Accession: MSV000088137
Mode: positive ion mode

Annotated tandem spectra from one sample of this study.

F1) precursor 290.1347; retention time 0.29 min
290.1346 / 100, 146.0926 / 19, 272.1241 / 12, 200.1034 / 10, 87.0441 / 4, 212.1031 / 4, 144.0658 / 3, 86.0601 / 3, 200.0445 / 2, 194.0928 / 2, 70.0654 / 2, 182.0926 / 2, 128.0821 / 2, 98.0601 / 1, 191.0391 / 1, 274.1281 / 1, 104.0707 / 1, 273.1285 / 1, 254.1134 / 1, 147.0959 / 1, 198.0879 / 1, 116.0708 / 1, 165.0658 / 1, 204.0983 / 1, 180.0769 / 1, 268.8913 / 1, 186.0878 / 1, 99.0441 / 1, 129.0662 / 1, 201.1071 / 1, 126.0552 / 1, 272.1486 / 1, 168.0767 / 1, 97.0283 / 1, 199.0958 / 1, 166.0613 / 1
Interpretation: Ion formula probably C11H20N3O6+. Estimated probability 0.70.
Peak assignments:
290.1346 C11H20N3O6+ precursor
272.1241 C11H18N3O5+
254.1134 C11H16N3O4+
212.1031 C9H14N3O3+
204.0983 C7H14N3O4+
200.1034 C8H14N3O3+
198.0879 C8H12N3O3+
194.0928 C9H12N3O2+
186.0878 C7H12N3O3+
182.0926 C8H12N3O2+
180.0769 C8H10N3O2+
165.0658 C8H9N2O2+
146.0926 C5H12N3O2+
144.0658 C6H10NO3+
128.0821 C5H10N3O+
116.0708 C5H10NO2+
104.0707 C4H10NO2+
99.0441 C5H7O2+
98.0601 C5H8NO+
87.0441 C4H7O2+
86.0601 C4H8NO+
70.0654 C4H8N+

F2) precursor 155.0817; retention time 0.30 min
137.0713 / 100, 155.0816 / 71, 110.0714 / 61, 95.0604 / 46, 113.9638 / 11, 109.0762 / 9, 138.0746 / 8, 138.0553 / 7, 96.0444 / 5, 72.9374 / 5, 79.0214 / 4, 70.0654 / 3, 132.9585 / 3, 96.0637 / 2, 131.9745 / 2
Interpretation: Ion C7H11N2O2+, likely [M+H]+ of C7H10N2O2; structure open. Estimated probability 0.98.
Peak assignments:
155.0816 C7H11N2O2+ precursor
138.0553 C7H8NO2+
137.0713 C7H9N2O+
109.0762 C6H9N2+
96.0444 C5H6NO+
95.0604 C5H7N2+
Structure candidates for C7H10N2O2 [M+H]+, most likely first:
13% 3-(1-methylimidazol-4-yl)propanoic acid, Cn1cnc(CCC(=O)O)c1
87% something else

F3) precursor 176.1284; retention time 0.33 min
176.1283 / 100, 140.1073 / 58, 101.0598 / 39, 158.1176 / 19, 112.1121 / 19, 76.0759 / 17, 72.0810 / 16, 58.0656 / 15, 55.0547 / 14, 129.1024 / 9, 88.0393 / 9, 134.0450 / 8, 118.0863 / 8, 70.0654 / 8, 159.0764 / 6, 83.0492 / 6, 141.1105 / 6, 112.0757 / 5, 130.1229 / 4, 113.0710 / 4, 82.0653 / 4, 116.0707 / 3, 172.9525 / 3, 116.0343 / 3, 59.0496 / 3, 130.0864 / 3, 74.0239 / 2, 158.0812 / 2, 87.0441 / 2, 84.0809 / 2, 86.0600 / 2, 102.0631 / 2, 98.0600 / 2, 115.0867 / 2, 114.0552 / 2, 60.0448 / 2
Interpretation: Ion C8H18NO3+, likely [M+H]+ of C8H17NO3; structure open. Estimated probability 0.99.
Peak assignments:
176.1283 C8H18NO3+ precursor
158.1176 C8H16NO2+
140.1073 C8H14NO+
130.1229 C7H16NO+
130.0864 C6H12NO2+
118.0863 C5H12NO2+
116.0707 C5H10NO2+
112.1121 C7H14N+
112.0757 C6H10NO+
101.0598 C5H9O2+
88.0393 C3H6NO2+
83.0492 C5H7O+
82.0653 C5H8N+
76.0759 C3H10NO+
74.0239 C2H4NO2+
72.0810 C4H10N+
70.0654 C4H8N+
59.0496 C3H7O+
58.0656 C3H8N+
55.0547 C4H7+
Structure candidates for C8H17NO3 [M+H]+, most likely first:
33% 5-(2-hydroxypropylamino)pentanoic acid, CC(O)CNCCCCC(=O)O
6% 5-(1-hydroxypropan-2-ylamino)pentanoic acid, CC(CO)NCCCCC(=O)O
61% something else

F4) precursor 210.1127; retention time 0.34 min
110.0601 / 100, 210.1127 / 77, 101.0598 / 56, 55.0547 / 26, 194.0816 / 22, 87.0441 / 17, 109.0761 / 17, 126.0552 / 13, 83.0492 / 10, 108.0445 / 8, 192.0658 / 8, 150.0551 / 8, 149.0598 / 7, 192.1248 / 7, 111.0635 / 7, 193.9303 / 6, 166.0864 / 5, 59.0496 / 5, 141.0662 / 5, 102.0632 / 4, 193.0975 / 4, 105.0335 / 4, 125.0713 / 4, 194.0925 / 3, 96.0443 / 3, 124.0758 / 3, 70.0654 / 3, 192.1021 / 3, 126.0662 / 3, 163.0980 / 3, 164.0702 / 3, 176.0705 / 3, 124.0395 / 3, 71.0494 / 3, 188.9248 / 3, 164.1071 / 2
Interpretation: Ion C11H16NO3+, likely [M+H]+ of C11H15NO3; structure open. Estimated probability 0.80.
Peak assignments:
210.1127 C11H16NO3+ precursor
194.0816 C10H12NO3+
166.0864 C9H12NO2+
150.0551 C8H8NO2+
149.0598 C9H9O2+
126.0552 C6H8NO2+
110.0601 C6H8NO+
108.0445 C6H6NO+
101.0598 C5H9O2+
87.0441 C4H7O2+
83.0492 C5H7O+
59.0496 C3H7O+
55.0547 C4H7+

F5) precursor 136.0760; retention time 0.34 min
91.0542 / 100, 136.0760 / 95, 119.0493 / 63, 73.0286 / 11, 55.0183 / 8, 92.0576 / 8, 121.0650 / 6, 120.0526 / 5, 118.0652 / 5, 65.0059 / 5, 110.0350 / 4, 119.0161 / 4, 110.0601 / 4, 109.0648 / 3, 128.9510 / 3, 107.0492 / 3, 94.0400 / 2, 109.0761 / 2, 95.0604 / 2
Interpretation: Composition C8H10NO+; not identified further. May be an in-source fragment. Estimated probability 1.00.
Peak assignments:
136.0760 C8H10NO+ precursor
119.0493 C8H7O+
118.0652 C8H8N+
91.0542 C7H7+
55.0183 C3H3O+

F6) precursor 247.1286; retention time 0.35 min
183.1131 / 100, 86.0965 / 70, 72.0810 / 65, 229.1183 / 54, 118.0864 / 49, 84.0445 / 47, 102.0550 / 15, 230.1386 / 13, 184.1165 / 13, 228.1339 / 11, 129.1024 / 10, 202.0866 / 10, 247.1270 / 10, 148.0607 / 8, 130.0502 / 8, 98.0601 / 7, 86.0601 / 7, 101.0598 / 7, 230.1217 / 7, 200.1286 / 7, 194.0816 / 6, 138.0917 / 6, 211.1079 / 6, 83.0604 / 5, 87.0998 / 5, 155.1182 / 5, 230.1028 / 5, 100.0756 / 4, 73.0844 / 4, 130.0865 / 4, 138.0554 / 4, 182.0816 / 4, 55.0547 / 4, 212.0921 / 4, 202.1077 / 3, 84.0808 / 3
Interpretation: Ion C10H19N2O5+, likely [M+H]+ of C10H18N2O5; structure open. Class: Carboxylic acids and derivatives. Estimated probability 0.98.
Peak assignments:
247.1270 C10H19N2O5+ precursor
230.1028 C10H16NO5+
229.1183 C10H17N2O4+
211.1079 C10H15N2O3+
194.0816 C10H12NO3+
183.1131 C9H15N2O2+
155.1182 C8H15N2O+
148.0607 C5H10NO4+
138.0917 C8H12NO+
130.0865 C6H12NO2+
130.0502 C5H8NO3+
129.1024 C6H13N2O+
118.0864 C5H12NO2+
102.0550 C4H8NO2+
101.0598 C5H9O2+
100.0756 C5H10NO+
98.0601 C5H8NO+
86.0965 C5H12N+
86.0601 C4H8NO+
84.0445 C4H6NO+
83.0604 C4H7N2+
72.0810 C4H10N+
Structure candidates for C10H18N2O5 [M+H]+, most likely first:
49% H-glu-val-oh, CC(C)C(NC(=O)C(N)CCC(=O)O)C(=O)O
9% gamma-glutamylvaline, CC(C)C(NC(=O)CCC(N)C(=O)O)C(=O)O
42% something else

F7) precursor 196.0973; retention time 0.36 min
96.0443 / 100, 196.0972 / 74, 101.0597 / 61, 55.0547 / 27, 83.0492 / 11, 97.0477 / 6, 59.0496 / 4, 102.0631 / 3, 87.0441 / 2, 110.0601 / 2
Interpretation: Composition C10H14NO3+; not identified further. Estimated probability 0.99.
Peak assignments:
196.0972 C10H14NO3+ precursor
101.0597 C5H9O2+
96.0443 C5H6NO+
83.0492 C5H7O+
59.0496 C3H7O+
55.0547 C4H7+
Structure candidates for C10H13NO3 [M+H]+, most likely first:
14% 5-(4-oxo-1-pyridinyl)pentanoic acid, O=C(O)CCCCn1ccc(=O)cc1
3% O=C([O-])CCCC[n+]1cccc(O)c1 (in silico)
83% something else

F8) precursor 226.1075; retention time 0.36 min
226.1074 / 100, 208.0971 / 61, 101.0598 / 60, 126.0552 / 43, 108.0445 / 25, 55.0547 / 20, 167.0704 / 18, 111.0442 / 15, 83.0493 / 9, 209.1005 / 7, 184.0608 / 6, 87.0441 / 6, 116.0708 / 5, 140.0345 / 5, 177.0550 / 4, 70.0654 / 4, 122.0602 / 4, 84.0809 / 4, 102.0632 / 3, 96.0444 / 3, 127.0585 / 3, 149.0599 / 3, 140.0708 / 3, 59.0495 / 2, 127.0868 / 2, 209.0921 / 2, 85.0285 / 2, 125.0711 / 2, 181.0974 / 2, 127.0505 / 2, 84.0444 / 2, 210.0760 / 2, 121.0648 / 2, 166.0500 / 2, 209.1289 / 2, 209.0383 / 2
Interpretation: Ion C11H16NO4+, likely [M+H]+ of C11H15NO4; structure open. Estimated probability 0.83.
Peak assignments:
226.1074 C11H16NO4+ precursor
208.0971 C11H14NO3+
184.0608 C8H10NO4+
177.0550 C10H9O3+
167.0704 C9H11O3+
149.0599 C9H9O2+
140.0708 C7H10NO2+
140.0345 C6H6NO3+
126.0552 C6H8NO2+
122.0602 C7H8NO+
116.0708 C5H10NO2+
111.0442 C6H7O2+
108.0445 C6H6NO+
101.0598 C5H9O2+
96.0444 C5H6NO+
87.0441 C4H7O2+
84.0809 C5H10N+
83.0493 C5H7O+
70.0654 C4H8N+
55.0547 C4H7+
